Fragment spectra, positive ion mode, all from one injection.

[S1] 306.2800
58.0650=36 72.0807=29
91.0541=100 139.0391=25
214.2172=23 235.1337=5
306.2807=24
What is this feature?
C20H36NO+; most likely C20H36NO as [M]+. No structure assigned. Class: Benzene and substituted derivatives. Eluted at 387 s.
Peaks:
- 58.0650: C3H8N+
- 72.0807: C4H10N+
- 91.0541: C7H7+
- 214.2172: C13H28NO+ loss of C7H8
- 306.2807: precursor
Structure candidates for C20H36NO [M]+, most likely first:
- CCCCCCCCCCCC[N+](C)(O)Cc1ccccc1 (in silico): 0.07
- C[N+](C)(CCCCCCCCCCCO)Cc1ccccc1 (in silico): 0.06
- something else: 0.87

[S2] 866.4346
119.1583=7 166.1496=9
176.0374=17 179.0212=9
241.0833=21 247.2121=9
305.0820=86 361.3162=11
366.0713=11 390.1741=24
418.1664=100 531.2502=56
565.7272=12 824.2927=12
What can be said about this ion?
No annotation. Eluted at 391 s.

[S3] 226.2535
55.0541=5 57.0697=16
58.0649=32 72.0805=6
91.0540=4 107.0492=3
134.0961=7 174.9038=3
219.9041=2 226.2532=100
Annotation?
C15H32N+; most likely C15H31N as [M+H]+. No structure assigned. Eluted at 394 s.
Peaks:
- 55.0541: C4H7+
- 57.0697: C4H9+
- 58.0649: C3H8N+
- 72.0805: C4H10N+
- 226.2532: precursor

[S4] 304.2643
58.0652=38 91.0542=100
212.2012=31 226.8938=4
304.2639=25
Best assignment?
C20H34NO+; most likely C20H34NO as [M]+. No structure assigned. Class: Benzene and substituted derivatives. Eluted at 395 s.
Peaks:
- 58.0652: C3H8N+
- 91.0542: C7H7+
- 212.2012: C13H26NO+ loss of C7H8
- 304.2639: precursor
Structure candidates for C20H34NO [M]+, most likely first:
- CC(=O)CCCCCCCCC[N+](C)(C)Cc1ccccc1 (in silico): 0.22
- something else: 0.78

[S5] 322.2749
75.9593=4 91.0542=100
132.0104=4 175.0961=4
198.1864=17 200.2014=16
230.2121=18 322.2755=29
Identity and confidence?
Ion formula C20H36NO2+; adduct and structure open. Eluted at 399 s.
Peaks:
- 91.0542: C7H7+
- 200.2014: C12H26NO+
- 230.2121: C13H28NO2+ loss of C7H8
- 322.2755: precursor

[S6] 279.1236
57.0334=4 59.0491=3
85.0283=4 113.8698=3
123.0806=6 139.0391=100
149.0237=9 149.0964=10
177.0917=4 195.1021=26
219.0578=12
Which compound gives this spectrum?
C15H19O5+; most likely C15H18O5 as [M+H]+. No structure assigned. Eluted at 403 s.
Peaks:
- 85.0283: C4H5O2+
- 123.0806: C8H11O+
- 139.0391: C7H7O3+
- 149.0237: C8H5O3+
- 149.0964: C10H13O+
- 177.0917: C11H13O2+
- 195.1021: C11H15O3+ loss of C4H4O2

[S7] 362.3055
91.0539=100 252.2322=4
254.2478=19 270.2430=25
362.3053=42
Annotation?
Ion formula C23H40NO2+; adduct and structure open. Eluted at 403 s.
Peaks:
- 91.0539: C7H7+
- 254.2478: C16H32NO+
- 270.2430: C16H32NO2+ loss of C7H8
- 362.3053: precursor

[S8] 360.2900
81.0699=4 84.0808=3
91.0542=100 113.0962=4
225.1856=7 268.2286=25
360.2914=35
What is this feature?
Ion formula C23H38NO2+; adduct and structure open. Class: Benzene and substituted derivatives. Eluted at 404 s.
Peaks:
- 81.0699: C6H9+
- 91.0542: C7H7+
- 225.1856: C14H25O2+
- 360.2914: precursor

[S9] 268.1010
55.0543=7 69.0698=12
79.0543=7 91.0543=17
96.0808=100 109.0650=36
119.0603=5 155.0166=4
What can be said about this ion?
C13H18NO3S+; most likely C13H17NO3S as [M+H]+. No structure assigned. Class: Benzene and substituted derivatives. Eluted at 406 s.
Peaks:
- 55.0543: C4H7+
- 69.0698: C5H9+
- 79.0543: C6H7+
- 91.0543: C7H7+
- 96.0808: C6H10N+
- 109.0650: C7H9O+
Structure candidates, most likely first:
- 5-cyanopentyl 4-methylbenzenesulfonate, Cc1ccc(S(=O)(=O)OCCCCCC#N)cc1 as [M+H]+: 0.30
- (cyclohexylideneamino) 4-methylbenzenesulfonate, Cc1ccc(S(=O)(=O)ON=C2CCCCC2)cc1 as [M+H]+: 0.07
- 6-[(4-methylphenyl)sulfonylamino]hexanoic acid, Cc1ccc(S(=O)(=O)NCCCCCC(=O)O)cc1 as [M+H-H2O]+: 0.03
- something else: 0.60

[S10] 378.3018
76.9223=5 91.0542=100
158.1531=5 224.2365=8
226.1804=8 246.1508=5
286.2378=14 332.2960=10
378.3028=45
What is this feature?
Ion formula C23H40NO3+; adduct and structure open. Eluted at 406 s.
Peaks:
- 91.0542: C7H7+
- 158.1531: C9H20NO+
- 224.2365: C15H30N+
- 226.1804: C13H24NO2+
- 286.2378: C16H32NO3+ loss of C7H8
- 378.3028: precursor

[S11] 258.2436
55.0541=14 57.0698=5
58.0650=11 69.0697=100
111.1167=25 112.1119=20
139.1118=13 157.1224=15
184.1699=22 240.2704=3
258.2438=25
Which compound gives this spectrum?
C15H32NO2+; most likely C15H31NO2 as [M+H]+. No structure assigned. Class: Fatty Acyls. Eluted at 407 s.
Peaks:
- 55.0541: C4H7+
- 57.0698: C4H9+
- 58.0650: C3H8N+
- 69.0697: C5H9+
- 111.1167: C8H15+
- 112.1119: C7H14N+
- 139.1118: C9H15O+
- 157.1224: C9H17O2+
- 184.1699: C11H22NO+ loss of C4H10O
- 258.2438: precursor

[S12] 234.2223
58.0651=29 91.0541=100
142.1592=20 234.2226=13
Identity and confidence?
C16H28N+; most likely C16H27N as [M+H]+. No structure assigned. Class: Benzene and substituted derivatives. Eluted at 408 s.
Peaks:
- 58.0651: C3H8N+
- 91.0541: C7H7+
- 142.1592: C9H20N+ loss of C7H8
- 234.2226: precursor

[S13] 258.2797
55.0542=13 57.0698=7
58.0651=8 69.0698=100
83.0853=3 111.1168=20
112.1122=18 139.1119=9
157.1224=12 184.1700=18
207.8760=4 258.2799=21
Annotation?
C16H36NO+; most likely C16H35NO as [M+H]+. No structure assigned. Eluted at 408 s.
Peaks:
- 55.0542: C4H7+
- 57.0698: C4H9+
- 58.0651: C3H8N+
- 69.0698: C5H9+
- 111.1168: C8H15+
- 112.1122: C7H14N+
- 258.2799: precursor

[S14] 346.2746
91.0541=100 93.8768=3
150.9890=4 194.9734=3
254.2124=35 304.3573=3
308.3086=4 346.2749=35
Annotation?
Ion formula C22H36NO2+; adduct and structure open. Eluted at 410 s.
Peaks:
- 91.0541: C7H7+
- 346.2749: precursor

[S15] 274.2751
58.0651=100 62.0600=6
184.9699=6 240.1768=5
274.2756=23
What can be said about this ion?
Ion formula C16H36NO2+; adduct and structure open. Eluted at 411 s.
Peaks:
- 58.0651: C3H8N+
- 62.0600: C2H8NO+
- 274.2756: precursor

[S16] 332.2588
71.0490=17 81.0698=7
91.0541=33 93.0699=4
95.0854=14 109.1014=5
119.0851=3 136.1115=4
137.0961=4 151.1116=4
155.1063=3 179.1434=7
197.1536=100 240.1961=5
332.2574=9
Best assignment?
Ion formula C21H34NO2+; adduct and structure open. Class: Benzene and substituted derivatives. Eluted at 413 s.
Peaks:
- 71.0490: C4H7O+
- 81.0698: C6H9+
- 91.0541: C7H7+
- 95.0854: C7H11+
- 109.1014: C8H13+
- 136.1115: C9H14N+
- 137.0961: C9H13O+
- 151.1116: C10H15O+
- 179.1434: C12H19O+
- 197.1536: C12H21O2+
- 240.1961: C14H26NO2+ loss of C7H8
- 332.2574: precursor

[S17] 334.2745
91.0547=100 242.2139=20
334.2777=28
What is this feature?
Ion formula C21H36NO2+; adduct and structure open. Eluted at 416 s.
Peaks:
- 91.0547: C7H7+
- 334.2777: precursor

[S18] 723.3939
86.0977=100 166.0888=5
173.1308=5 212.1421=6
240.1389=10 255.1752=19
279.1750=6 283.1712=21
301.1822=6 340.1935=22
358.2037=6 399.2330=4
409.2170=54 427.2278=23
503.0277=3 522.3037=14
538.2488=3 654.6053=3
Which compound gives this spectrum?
No annotation. Eluted at 418 s.

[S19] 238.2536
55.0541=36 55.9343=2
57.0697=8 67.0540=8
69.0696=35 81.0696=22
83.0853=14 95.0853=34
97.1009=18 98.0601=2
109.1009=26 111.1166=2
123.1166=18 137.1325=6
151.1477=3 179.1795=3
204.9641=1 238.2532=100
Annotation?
Ion formula C16H32N+; adduct and structure open. Eluted at 419 s.
Peaks:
- 55.0541: C4H7+
- 57.0697: C4H9+
- 67.0540: C5H7+
- 69.0696: C5H9+
- 81.0696: C6H9+
- 83.0853: C6H11+
- 95.0853: C7H11+
- 97.1009: C7H13+
- 109.1009: C8H13+
- 111.1166: C8H15+
- 123.1166: C9H15+
- 137.1325: C10H17+
- 151.1477: C11H19+ loss of C5H13N
- 179.1795: C13H23+ loss of C3H9N
- 238.2532: precursor

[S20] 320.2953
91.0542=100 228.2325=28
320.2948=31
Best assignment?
Ion formula C21H38NO+; adduct and structure open. Class: Benzene and substituted derivatives. Eluted at 424 s.
Peaks:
- 91.0542: C7H7+
- 228.2325: C14H30NO+ loss of C7H8
- 320.2948: precursor
Structure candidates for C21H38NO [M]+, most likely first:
- benzyl-(2-hydroxydodecyl)-dimethylazanium, CCCCCCCCCCC(O)C[N+](C)(C)Cc1ccccc1: 0.18
- benzyl-(12-hydroxydodecyl)-dimethylazanium, C[N+](C)(CCCCCCCCCCCCO)Cc1ccccc1: 0.12
- benzyl-(11-hydroxydodecyl)-dimethylazanium, CC(O)CCCCCCCCCC[N+](C)(C)Cc1ccccc1: 0.05
- something else: 0.65

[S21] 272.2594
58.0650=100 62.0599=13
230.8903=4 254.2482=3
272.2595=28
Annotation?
Ion formula C16H34NO2+; adduct and structure open. Eluted at 424 s.
Peaks:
- 58.0650: C3H8N+
- 62.0599: C2H8NO+
- 272.2595: precursor

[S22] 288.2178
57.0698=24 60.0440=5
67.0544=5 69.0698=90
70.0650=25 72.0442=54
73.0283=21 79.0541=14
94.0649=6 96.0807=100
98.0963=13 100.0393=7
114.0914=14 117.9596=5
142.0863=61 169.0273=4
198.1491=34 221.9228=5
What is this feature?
Ion formula C15H30NO4+; adduct and structure open. Eluted at 430 s.
Peaks:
- 57.0698: C4H9+
- 60.0440: C2H6NO+
- 67.0544: C5H7+
- 69.0698: C5H9+
- 70.0650: C4H8N+
- 72.0442: C3H6NO+
- 73.0283: C3H5O2+
- 79.0541: C6H7+
- 94.0649: C6H8N+
- 96.0807: C6H10N+
- 98.0963: C6H12N+
- 100.0393: C4H6NO2+
- 114.0914: C6H12NO+
- 142.0863: C7H12NO2+
- 198.1491: C11H20NO2+ loss of C4H10O2

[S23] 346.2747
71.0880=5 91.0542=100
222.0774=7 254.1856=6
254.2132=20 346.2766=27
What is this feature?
Ion formula C22H36NO2+; adduct and structure open. Eluted at 435 s.
Peaks:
- 91.0542: C7H7+
- 346.2766: precursor

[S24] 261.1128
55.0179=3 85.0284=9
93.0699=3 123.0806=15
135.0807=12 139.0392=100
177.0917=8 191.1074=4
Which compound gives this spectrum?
C15H17O4+; most likely C15H16O4 as [M+H]+. No structure assigned. Class: Pyrans. Eluted at 438 s.
Peaks:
- 85.0284: C4H5O2+
- 123.0806: C8H11O+
- 135.0807: C9H11O+
- 139.0392: C7H7O3+
- 177.0917: C11H13O2+ loss of C4H4O2
Structure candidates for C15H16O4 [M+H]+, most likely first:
- Cc1cc2c(c(=O)o1)CC1=C(CC(C)(C)CC1=O)O2: 0.17
- CC1=C(C)C2Cc3c(cc(C)oc3=O)OC2(C)C1=O (in silico): 0.07
- something else: 0.76

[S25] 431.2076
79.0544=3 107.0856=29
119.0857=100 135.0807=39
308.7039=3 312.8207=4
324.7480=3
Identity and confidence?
Ion formula C24H31O7+; adduct and structure open. Eluted at 444 s.
Peaks:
- 107.0856: C8H11+
- 119.0857: C9H11+
- 135.0807: C9H11O+

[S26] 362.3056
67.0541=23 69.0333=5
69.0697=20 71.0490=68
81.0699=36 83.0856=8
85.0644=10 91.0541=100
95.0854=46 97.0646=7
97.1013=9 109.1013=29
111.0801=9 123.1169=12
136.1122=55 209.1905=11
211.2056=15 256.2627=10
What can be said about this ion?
Ion formula C23H40NO2+; adduct and structure open. Eluted at 446 s.
Peaks:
- 67.0541: C5H7+
- 69.0333: C4H5O+
- 69.0697: C5H9+
- 71.0490: C4H7O+
- 81.0699: C6H9+
- 83.0856: C6H11+
- 85.0644: C5H9O+
- 91.0541: C7H7+
- 95.0854: C7H11+
- 97.0646: C6H9O+
- 97.1013: C7H13+
- 109.1013: C8H13+
- 111.0801: C7H11O+
- 123.1169: C9H15+
- 136.1122: C9H14N+
- 209.1905: C14H25O+
- 211.2056: C14H27O+
- 256.2627: C16H34NO+

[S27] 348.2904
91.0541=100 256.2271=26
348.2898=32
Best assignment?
C22H38NO2+; most likely C22H38NO2 as [M]+. No structure assigned. Class: Benzene and substituted derivatives. Eluted at 448 s.
Peaks:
- 91.0541: C7H7+
- 256.2271: C15H30NO2+ loss of C7H8
- 348.2898: precursor
Structure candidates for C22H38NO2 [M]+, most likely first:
- C[N+](C)(CCCCCCCCCCCCC(=O)O)Cc1ccccc1 (in silico): 0.16
- Benzyl-(1-methoxycarbonyl-undecyl)-dimethyl-ammonium, CCCCCCCCCCC(C(=O)OC)[N+](C)(C)Cc1ccccc1: 0.07
- something else: 0.77

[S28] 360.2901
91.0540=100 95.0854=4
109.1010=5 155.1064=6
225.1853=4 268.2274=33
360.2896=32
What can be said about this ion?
Ion formula C23H38NO2+; adduct and structure open. Class: Benzene and substituted derivatives. Eluted at 450 s.
Peaks:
- 91.0540: C7H7+
- 95.0854: C7H11+
- 109.1010: C8H13+
- 155.1064: C9H15O2+
- 268.2274: C16H30NO2+ loss of C7H8
- 360.2896: precursor

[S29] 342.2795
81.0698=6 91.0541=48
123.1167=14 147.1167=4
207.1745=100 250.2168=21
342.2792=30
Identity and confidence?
Ion formula C23H36NO+; adduct and structure open. Eluted at 451 s.
Peaks:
- 81.0698: C6H9+
- 91.0541: C7H7+
- 123.1167: C9H15+
- 147.1167: C11H15+
- 207.1745: C14H23O+
- 250.2168: C16H28NO+ loss of C7H8
- 342.2792: precursor

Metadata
Organism or sample type: Burkholderia
Acquired on: Orbitrap ID-X
Extract: butanol
Method: Orbitrap ID-X LC-MS/MS
Genotype: empty vector control
Data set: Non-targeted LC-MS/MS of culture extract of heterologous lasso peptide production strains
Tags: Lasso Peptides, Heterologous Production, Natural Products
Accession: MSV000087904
